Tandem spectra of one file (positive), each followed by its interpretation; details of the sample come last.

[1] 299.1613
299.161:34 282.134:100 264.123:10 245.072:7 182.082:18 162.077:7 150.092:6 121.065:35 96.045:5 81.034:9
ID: Ion formula C14H23N2O5+; adduct and structure open. Confidence 0.99. Retention 4.4 min.

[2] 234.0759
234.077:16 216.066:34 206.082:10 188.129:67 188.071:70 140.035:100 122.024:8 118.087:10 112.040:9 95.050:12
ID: Assigned ions: 188.071 C11H10NO2+, 140.035 C6H6NO3+. Ion formula C12H12NO4+; adduct and structure open. Confidence 0.99. Retention 4.5 min.

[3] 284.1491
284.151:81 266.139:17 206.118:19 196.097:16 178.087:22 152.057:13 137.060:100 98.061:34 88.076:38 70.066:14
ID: Fragments: 178.087 C10H12NO2+, 137.060 C8H9O2+, 98.061 C5H8NO+, 88.076 C4H10NO+. Ion formula C14H22NO5+; adduct and structure open. Confidence 0.97. Retention 4.9 min.

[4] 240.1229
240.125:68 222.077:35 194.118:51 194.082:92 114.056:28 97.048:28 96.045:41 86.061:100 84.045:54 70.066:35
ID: Assigned ions: 194.082 C10H12NO3+, 86.061 C4H8NO+, 84.045 C4H6NO+. Ion formula C12H18NO4+; adduct and structure open. Confidence 1.00. Retention 4.8 min.

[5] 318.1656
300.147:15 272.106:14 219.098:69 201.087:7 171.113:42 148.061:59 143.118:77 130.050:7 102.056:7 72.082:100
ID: Ion C13H24N3O6+, likely [M+H]+ of C13H23N3O6; structure open. Class: Polypeptides. Confidence 0.94. Retention 4.5 min.
Structure candidates for C13H23N3O6 [M+H]+, most likely first: Ala-Val-Glu, CC(N)C(=O)NC(C(=O)NC(CCC(=O)O)C(=O)O)C(C)C, p=0.47 | none of these, p=0.53

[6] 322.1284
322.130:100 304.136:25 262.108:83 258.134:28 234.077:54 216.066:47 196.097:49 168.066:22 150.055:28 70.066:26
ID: Ion formula C16H20NO6+; adduct and structure open. Confidence 0.95. Retention 4.9 min.

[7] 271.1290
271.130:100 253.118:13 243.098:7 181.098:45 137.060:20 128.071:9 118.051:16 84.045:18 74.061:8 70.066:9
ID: Ion formula probably C12H19N2O5+. This ion alone may not settle the call. Confidence 0.85. Retention 4.7 min.

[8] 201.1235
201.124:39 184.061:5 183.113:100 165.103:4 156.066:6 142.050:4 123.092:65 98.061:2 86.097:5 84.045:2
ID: Ion formula C9H17N2O3+; adduct and structure open. May be an in-source fragment. Confidence 1.00. Retention 4.7 min.

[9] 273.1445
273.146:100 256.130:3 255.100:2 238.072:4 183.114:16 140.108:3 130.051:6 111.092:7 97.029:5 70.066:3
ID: Fragments: 183.114 C9H15N2O2+, 130.051 C5H8NO3+, 111.092 C6H11N2+. Ion formula C12H21N2O5+; adduct and structure open. Confidence 0.98. Retention 4.7 min.

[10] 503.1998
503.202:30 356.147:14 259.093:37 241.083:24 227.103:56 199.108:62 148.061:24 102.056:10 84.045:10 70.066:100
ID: Ion C20H31N4O11+, likely [M+H]+ of C20H30N4O11; structure open. Confidence 0.97. Retention 4.9 min.

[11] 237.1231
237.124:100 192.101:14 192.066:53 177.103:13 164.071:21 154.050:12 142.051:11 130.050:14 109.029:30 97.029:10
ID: Peaks explained: 192.066 C10H10NO3+, 164.071 C9H10NO2+, 130.050 C5H8NO3+, 109.029 C6H5O2+. Ion formula C12H17N2O3+; adduct and structure open. Confidence 1.00. Retention 4.4 min.

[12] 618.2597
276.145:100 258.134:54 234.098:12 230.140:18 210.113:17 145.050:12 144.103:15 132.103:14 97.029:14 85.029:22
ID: Ion C24H44NO17+, likely [M+H]+ of C24H43NO17; structure open. Confidence 0.95. Retention 4.9 min.

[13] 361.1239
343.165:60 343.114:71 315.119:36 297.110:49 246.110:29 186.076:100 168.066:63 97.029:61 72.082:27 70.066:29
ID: Ion formula C14H21N2O9+; adduct and structure open. Confidence 0.97. Retention 4.8 min.

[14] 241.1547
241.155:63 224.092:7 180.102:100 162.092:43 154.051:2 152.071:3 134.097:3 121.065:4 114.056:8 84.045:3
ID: Assigned ions: 180.102 C10H14NO2+, 162.092 C10H12NO+, 121.065 C8H9O+, 114.056 C5H8NO2+. Ion formula C12H21N2O3+; adduct and structure open. Confidence 0.98. Retention 4.7 min.

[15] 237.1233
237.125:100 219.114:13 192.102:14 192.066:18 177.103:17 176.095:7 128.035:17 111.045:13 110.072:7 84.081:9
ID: Ion formula C12H17N2O3+; adduct and structure open. Confidence 0.99. Retention 4.8 min.

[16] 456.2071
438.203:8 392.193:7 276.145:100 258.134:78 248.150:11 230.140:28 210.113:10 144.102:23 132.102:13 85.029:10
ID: Fragments: 276.145 C12H22NO6+, 258.134 C12H20NO5+, 248.150 C11H22NO5+, 230.140 C11H20NO4+, 144.102 C7H14NO2+, 132.102 C6H14NO2+. Ion C18H34NO12+, likely [M+H]+ of C18H33NO12; structure open. Confidence 0.97. Retention 4.6 min.
Structure candidates for C18H33NO12 [M+H]+, most likely first: CC(C)CC(NCC1(O)OCC(O)C(OC2OC(CO)C(O)C(O)C2O)C1O)C(=O)O, p=0.23 | CC(C)CC(NCC1(O)OC(CO)C(OC2OC(CO)C(O)C(O)C2O)C1O)C(=O)O, p=0.13 | none of these, p=0.64

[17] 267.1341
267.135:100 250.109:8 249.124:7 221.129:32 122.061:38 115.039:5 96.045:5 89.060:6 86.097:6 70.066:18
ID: Peaks explained: 221.129 C12H17N2O2+, 122.061 C7H8NO+. Ion C13H19N2O4+, likely [M+H]+ of C13H18N2O4; structure open. Class: Carboxylic acids and derivatives. Confidence 0.71. Retention 4.4 min.

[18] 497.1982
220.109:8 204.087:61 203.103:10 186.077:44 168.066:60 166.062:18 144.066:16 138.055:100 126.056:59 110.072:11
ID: Marker ions: 204.087 HexNAc oxonium. Neutral formula C19H32N2O13 ([M+H]+); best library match (NAG)(NAM)-None, SMILES CC(=O)NC1C(OC2C(CO)OC(O)C(NC(C)=O)C2OC(C)C(=O)O)OC(CO)C(O)C1O. A positional isomer or stereoisomer could give the same spectrum. Class: Organic oxygen compounds / Organooxygen compounds. Retention 4.7 min.

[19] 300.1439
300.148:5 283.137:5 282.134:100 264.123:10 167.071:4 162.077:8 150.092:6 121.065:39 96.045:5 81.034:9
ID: Ion formula C14H22NO6+; adduct and structure open. Confidence 1.00. Retention 4.4 min.

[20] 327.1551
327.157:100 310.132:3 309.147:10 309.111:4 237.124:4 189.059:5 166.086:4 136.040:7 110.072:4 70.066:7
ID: Ion formula probably C15H23N2O6+. This ion alone may not settle the call. Confidence 0.70. Retention 5.0 min.

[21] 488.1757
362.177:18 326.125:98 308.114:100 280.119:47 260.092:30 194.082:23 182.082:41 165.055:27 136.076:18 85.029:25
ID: Ion formula C21H30NO12+; adduct and structure open. Confidence 1.00. Retention 4.5 min.

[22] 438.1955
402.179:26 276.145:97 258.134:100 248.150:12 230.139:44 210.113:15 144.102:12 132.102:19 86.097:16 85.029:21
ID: Ion formula C18H32NO11+; adduct and structure open. Confidence 0.99. Retention 4.6 min.

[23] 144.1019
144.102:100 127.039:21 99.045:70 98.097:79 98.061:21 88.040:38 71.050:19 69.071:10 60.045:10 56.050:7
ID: Fragments: 99.045 C5H7O2+, 98.097 C6H12N+, 88.040 C3H6NO2+. Ion formula C7H14NO2+; adduct and structure open. Class: Carboxylic acids and derivatives. Confidence 1.00. Retention 4.6 min.

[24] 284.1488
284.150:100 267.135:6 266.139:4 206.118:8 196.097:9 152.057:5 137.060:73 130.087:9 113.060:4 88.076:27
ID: Ion C14H22NO5+, likely [M+H]+ of C14H21NO5; structure open. Confidence 0.90. Retention 4.6 min.

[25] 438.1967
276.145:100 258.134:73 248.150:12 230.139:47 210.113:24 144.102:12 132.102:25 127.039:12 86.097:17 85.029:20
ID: Ion formula C18H32NO11+; adduct and structure open. Confidence 0.92. Retention 5.0 min.
Structure candidates for C18H33NO12 [M+H-H2O]+, most likely first: CC(C)CC(NCC1(O)OC(CO)C(OC2OC(CO)C(O)C(O)C2O)C1O)C(=O)O, p=0.10 | CC(C)CC(NCC1(O)OCC(O)C(OC2OC(CO)C(O)C(O)C2O)C1O)C(=O)O, p=0.04 | none of these, p=0.86

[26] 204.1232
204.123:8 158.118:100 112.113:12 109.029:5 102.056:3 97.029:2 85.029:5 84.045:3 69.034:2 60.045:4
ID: Ion formula C9H18NO4+; adduct and structure open. Class: Carboxylic acids and derivatives. Confidence 1.00. Retention 5.0 min.

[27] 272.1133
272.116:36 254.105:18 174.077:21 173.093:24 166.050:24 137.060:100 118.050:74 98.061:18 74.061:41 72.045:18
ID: Fragments: 137.060 C8H9O2+, 118.050 C4H8NO3+. Ion C12H18NO6+, likely [M+H]+ of C12H17NO6; structure open. Confidence 0.93. Retention 4.8 min.

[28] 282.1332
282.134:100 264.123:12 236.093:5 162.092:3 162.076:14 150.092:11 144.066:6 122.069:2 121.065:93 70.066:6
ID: Ion formula C14H20NO5+; adduct and structure open. Confidence 1.00. Retention 4.4 min.

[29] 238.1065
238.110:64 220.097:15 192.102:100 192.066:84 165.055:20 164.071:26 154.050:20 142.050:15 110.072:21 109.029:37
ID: Fragments: 192.102 C11H14NO2+, 192.066 C10H10NO3+. Ion C12H16NO4+, likely [M+H]+ of C12H15NO4; structure open. Confidence 0.75. Retention 4.5 min.

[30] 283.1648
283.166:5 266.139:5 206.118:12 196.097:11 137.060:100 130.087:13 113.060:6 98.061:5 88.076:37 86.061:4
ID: Best formula C14H22N2O4 as [M+H]+; not identified further. Retention 4.6 min.

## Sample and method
Source given for the study: cereal vinegar sediment (food)
Instrument: Q Exactive HF-X
Sample: material: cereal vinegar sediment; extract: 80% methanol; method: positive mode, HSS T3, Q Exactive HF-X
Project: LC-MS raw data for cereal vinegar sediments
Keywords: cereal vinegar sediment, LC-MS
